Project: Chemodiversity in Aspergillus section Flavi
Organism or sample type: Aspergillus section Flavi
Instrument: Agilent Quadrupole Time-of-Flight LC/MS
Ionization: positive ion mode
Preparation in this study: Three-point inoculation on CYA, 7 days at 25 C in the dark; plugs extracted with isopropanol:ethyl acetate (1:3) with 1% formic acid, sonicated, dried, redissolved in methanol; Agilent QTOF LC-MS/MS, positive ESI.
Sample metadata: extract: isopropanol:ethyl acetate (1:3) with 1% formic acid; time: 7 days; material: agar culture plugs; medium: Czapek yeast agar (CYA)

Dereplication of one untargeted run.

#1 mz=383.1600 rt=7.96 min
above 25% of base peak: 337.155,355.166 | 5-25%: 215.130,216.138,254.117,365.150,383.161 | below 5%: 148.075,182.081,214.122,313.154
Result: Likely formula C21H22N2O5 ([M+H]+, ion C21H23N2O5+). Estimated probability 0.97.
Ranked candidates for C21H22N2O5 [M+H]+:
  3-hydroxysperadine A, CC(O)=C1C(=O)C2C3C(Cc4cccc5c4C3(O)C(=O)N5C)C(C)(C)N2C1=O: 30%
  something else: 70%
Peak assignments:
  215.130: C14H17NO+•
  216.138: C14H18NO+
  254.117: C16H16NO2+
  337.155: C20H21N2O3+ (CH2O2 lost)
  355.166: C20H23N2O4+ (CO lost)
  365.150: C21H21N2O4+ (H2O lost)
  383.161: C21H23N2O5+ precursor

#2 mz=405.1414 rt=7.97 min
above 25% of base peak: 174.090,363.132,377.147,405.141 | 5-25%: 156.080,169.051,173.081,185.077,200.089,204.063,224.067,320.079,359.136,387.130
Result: Composition C21H22N2NaO5+; not identified further. This ion alone may not settle the call. Estimated probability 0.98.
Peak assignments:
  156.080: C11H10N+
  169.051: C11H7NO+•
  173.081: C8H13O4+
  174.090: C11H12NO+
  185.077: C7H14NaO4+
  200.089: C7H15NNaO4+
  204.063: C9H11NNaO3+
  224.067: C12H11NNaO2+
  359.136: C20H20N2NaO3+ (CH2O2 lost)
  377.147: C20H22N2NaO4+ (CO lost)
  387.130: C21H20N2NaO4+ (H2O lost)
  405.141: C21H22N2NaO5+ precursor

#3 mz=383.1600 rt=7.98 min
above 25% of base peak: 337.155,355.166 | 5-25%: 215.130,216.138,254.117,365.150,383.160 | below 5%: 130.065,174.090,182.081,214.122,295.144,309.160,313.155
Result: Composition C21H23N2O5+; not identified further. Estimated probability 1.00.
Peak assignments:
  215.130: C14H17NO+•
  216.138: C14H18NO+
  254.117: C16H16NO2+
  337.155: C20H21N2O3+ (CH2O2 lost)
  355.166: C20H23N2O4+ (CO lost)
  365.150: C21H21N2O4+ (H2O lost)
  383.160: C21H23N2O5+ precursor

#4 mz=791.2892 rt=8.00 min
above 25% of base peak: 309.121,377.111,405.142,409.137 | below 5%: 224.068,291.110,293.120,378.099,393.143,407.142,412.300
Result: Unknown.

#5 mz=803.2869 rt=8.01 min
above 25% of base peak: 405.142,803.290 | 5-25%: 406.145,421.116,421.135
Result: No annotation.

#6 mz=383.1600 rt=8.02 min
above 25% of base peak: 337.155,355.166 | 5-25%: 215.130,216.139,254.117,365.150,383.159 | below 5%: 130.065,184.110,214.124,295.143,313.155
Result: Likely formula C21H22N2O5 ([M+H]+, ion C21H23N2O5+). Estimated probability 0.97.
Ranked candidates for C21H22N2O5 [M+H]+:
  3-hydroxysperadine A, CC(O)=C1C(=O)C2C3C(Cc4cccc5c4C3(O)C(=O)N5C)C(C)(C)N2C1=O: 30%
  something else: 70%
Peak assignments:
  215.130: C14H17NO+•
  216.139: C14H18NO+
  254.117: C16H16NO2+
  337.155: C20H21N2O3+ (CH2O2 lost)
  355.166: C20H23N2O4+ (CO lost)
  365.150: C21H21N2O4+ (H2O lost)
  383.159: C21H23N2O5+ precursor

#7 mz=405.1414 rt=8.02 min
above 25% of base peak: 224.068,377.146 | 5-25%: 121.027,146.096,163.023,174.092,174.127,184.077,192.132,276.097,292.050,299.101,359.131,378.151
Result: Composition C21H22N2NaO5+; not identified further. This ion alone may not settle the call. Estimated probability 0.98.
Peak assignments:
  121.027: C7H5O2+
  146.096: C10H12N+
  163.023: C6H6NNaO3+•
  174.092: C11H12NO+
  174.127: C12H16N+
  224.068: C12H11NNaO2+
  276.097: C16H15NNaO2+
  377.146: C20H22N2NaO4+ (CO lost)

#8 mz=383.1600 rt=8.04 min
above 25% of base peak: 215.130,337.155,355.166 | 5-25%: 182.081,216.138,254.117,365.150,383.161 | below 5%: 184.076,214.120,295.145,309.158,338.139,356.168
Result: Likely formula C21H22N2O5 ([M+H]+, ion C21H23N2O5+). Estimated probability 0.97.
Ranked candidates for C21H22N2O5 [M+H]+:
  3-hydroxysperadine A, CC(O)=C1C(=O)C2C3C(Cc4cccc5c4C3(O)C(=O)N5C)C(C)(C)N2C1=O: 30%
  something else: 70%
Peak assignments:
  182.081: C9H12NO3+
  215.130: C14H17NO+•
  216.138: C14H18NO+
  254.117: C16H16NO2+
  337.155: C20H21N2O3+ (CH2O2 lost)
  355.166: C20H23N2O4+ (CO lost)
  365.150: C21H21N2O4+ (H2O lost)
  383.161: C21H23N2O5+ precursor

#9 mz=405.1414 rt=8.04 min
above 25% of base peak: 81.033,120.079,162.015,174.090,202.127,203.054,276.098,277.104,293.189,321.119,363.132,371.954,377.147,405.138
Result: Likely formula C21H22N2O5 ([M+Na]+, ion C21H22N2NaO5+). This ion alone may not settle the call. Estimated probability 0.91.
Peak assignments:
  81.033: C5H5O+
  120.079: C6H11NNa+
  162.015: C6H5NNaO3+
  174.090: C11H12NO+
  203.054: C9H10NNaO3+•
  276.098: C16H15NNaO2+
  321.119: C17H18N2NaO3+ (C4H4O2 lost)
  377.147: C20H22N2NaO4+ (CO lost)
  405.138: C21H22N2NaO5+ precursor

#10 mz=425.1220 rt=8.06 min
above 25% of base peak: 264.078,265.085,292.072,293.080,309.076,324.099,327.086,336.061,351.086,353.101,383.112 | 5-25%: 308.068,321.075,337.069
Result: Likely formula C23H20O8 ([M+H]+, ion C23H21O8+). Estimated probability 0.90.
Ranked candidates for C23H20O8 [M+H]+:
  demethylkotanin, COc1cc(C)c2c(OC)cc(=O)oc2c1-c1c(O)cc(C)c2c(OC)cc(=O)oc12: 8%
  COc1cc(C)c2c(OC)cc(=O)oc2c1-c1c(O)cc2oc(=O)cc(OC)c2c1C: 5%
  Isokotanin B, COc1cc2oc(=O)cc(OC)c2c(C)c1-c1c(O)cc2oc(=O)cc(OC)c2c1C: 4%
  something else: 83%
Peak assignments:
  264.078: C17H12O3+•
  265.085: C17H13O3+
  292.072: C18H12O4+•
  293.080: C18H13O4+
  308.068: C18H12O5+•
  309.076: C18H13O5+
  321.075: C19H13O5+
  324.099: C19H16O5+•
  327.086: C18H15O6+ (C5H6O2 lost)
  336.061: C19H12O6+•
  337.069: C19H13O6+ (C4H8O2 lost)
  351.086: C20H15O6+ (C3H6O2 lost)
  353.101: C20H17O6+ (C3H4O2 lost)
  383.112: C21H19O7+ (C2H2O lost)

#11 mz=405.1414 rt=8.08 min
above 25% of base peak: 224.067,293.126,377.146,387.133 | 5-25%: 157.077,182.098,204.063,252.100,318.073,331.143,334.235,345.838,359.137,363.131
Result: Likely formula C21H22N2O5 ([M+Na]+, ion C21H22N2NaO5+). This ion alone may not settle the call. Estimated probability 0.91.
Peak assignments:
  204.063: C9H11NNaO3+
  224.067: C12H11NNaO2+
  318.073: C17H13NNaO4+ (C4H9NO lost)
  359.137: C20H20N2NaO3+ (CH2O2 lost)
  363.131: C19H20N2NaO4+ (C2H2O lost)
  377.146: C20H22N2NaO4+ (CO lost)

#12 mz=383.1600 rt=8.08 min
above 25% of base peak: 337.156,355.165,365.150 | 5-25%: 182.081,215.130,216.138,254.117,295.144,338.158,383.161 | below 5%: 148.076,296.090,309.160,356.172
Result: Likely formula C21H22N2O5 ([M+H]+, ion C21H23N2O5+). Estimated probability 0.96.
Ranked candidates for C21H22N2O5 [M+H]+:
  3-hydroxysperadine A, CC(O)=C1C(=O)C2C3C(Cc4cccc5c4C3(O)C(=O)N5C)C(C)(C)N2C1=O: 30%
  something else: 70%
Peak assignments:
  182.081: C9H12NO3+
  215.130: C14H17NO+•
  216.138: C14H18NO+
  254.117: C16H16NO2+
  295.144: C18H19N2O2+ (C3H4O3 lost)
  337.156: C20H21N2O3+ (CH2O2 lost)
  355.165: C20H23N2O4+ (CO lost)
  365.150: C21H21N2O4+ (H2O lost)
  383.161: C21H23N2O5+ precursor

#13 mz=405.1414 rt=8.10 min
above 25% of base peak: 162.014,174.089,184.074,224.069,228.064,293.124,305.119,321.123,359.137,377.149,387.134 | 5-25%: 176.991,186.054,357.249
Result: No annotation.

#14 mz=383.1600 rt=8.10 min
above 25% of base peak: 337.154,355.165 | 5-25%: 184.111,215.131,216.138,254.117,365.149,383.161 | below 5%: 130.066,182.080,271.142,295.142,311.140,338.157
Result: Likely formula C21H22N2O5 ([M+H]+, ion C21H23N2O5+). Estimated probability 0.96.
Ranked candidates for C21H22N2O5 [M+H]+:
  3-hydroxysperadine A, CC(O)=C1C(=O)C2C3C(Cc4cccc5c4C3(O)C(=O)N5C)C(C)(C)N2C1=O: 30%
  something else: 70%
Peak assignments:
  184.111: C13H14N+
  215.131: C14H17NO+•
  216.138: C14H18NO+
  254.117: C16H16NO2+
  295.142: C18H19N2O2+ (C3H4O3 lost)
  337.154: C20H21N2O3+ (CH2O2 lost)
  355.165: C20H23N2O4+ (CO lost)
  365.149: C21H21N2O4+ (H2O lost)
  383.161: C21H23N2O5+ precursor

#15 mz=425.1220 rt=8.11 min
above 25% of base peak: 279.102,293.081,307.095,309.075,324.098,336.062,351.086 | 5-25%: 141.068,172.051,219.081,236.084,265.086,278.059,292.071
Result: Likely formula C23H20O8 ([M+H]+, ion C23H21O8+). Estimated probability 0.92.
Ranked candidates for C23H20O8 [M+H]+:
  demethylkotanin, COc1cc(C)c2c(OC)cc(=O)oc2c1-c1c(O)cc(C)c2c(OC)cc(=O)oc12: 16%
  COc1cc(C)c2c(OC)cc(=O)oc2c1-c1c(O)cc2oc(=O)cc(OC)c2c1C: 6%
  Isokotanin B, COc1cc2oc(=O)cc(OC)c2c(C)c1-c1c(O)cc2oc(=O)cc(OC)c2c1C: 5%
  something else: 73%
Peak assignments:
  172.051: C11H8O2+•
  219.081: C16H11O+
  265.086: C17H13O3+
  279.102: C18H15O3+
  292.071: C18H12O4+•
  293.081: C18H13O4+
  307.095: C19H15O4+
  309.075: C18H13O5+
  324.098: C19H16O5+•
  336.062: C19H12O6+•
  351.086: C20H15O6+ (C3H6O2 lost)

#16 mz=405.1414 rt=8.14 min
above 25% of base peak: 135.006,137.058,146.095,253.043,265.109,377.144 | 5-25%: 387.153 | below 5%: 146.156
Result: Likely formula C21H22N2O5 ([M+Na]+, ion C21H22N2NaO5+). This ion alone may not settle the call. Estimated probability 0.90.
Peak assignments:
  135.006: C5H4NaO3+
  137.058: C8H9O2+
  146.095: C8H13NNa+
  265.109: C17H15NO2+•
  377.144: C20H22N2NaO4+ (CO lost)

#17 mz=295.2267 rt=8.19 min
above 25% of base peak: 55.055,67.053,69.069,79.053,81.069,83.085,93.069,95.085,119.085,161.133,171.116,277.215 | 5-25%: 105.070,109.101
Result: Tentative composition C18H31O3+. Estimated probability 0.80.
Peak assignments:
  55.055: C4H7+
  67.053: C5H7+
  69.069: C5H9+
  79.053: C6H7+
  81.069: C6H9+
  83.085: C6H11+
  93.069: C7H9+
  95.085: C7H11+
  105.070: C8H9+
  109.101: C8H13+
  119.085: C9H11+
  161.133: C12H17+
  277.215: C18H29O2+ (H2O lost)

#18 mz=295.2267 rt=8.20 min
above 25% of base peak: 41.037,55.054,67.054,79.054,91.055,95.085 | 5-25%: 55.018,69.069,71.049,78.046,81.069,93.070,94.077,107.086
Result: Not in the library, but it fragments like FA 18:4 offset by +18.0106 = +H2O. That gives C18H31O3+. The link is tentative.
Peak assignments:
  55.018: C3H3O+
  55.054: C4H7+
  67.054: C5H7+
  71.049: C4H7O+
  79.054: C6H7+
  81.069: C6H9+
  91.055: C7H7+
  93.070: C7H9+
  95.085: C7H11+
  107.086: C8H11+

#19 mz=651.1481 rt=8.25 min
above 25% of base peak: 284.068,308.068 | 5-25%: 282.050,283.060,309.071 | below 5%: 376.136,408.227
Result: Not annotated.

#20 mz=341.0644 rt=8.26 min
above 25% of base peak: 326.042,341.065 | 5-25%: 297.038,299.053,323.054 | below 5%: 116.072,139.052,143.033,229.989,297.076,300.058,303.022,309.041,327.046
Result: Composition C18H13O7+; not identified further. Estimated probability 0.95.
Peak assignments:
  143.033: C6H7O4+
  297.038: C16H9O6+ (C2H4O lost)
  297.076: C17H13O5+ (CO2 lost)
  299.053: C16H11O6+ (C2H2O lost)
  323.054: C18H11O6+ (H2O lost)
  326.042: C17H10O7+•
  341.065: C18H13O7+ precursor
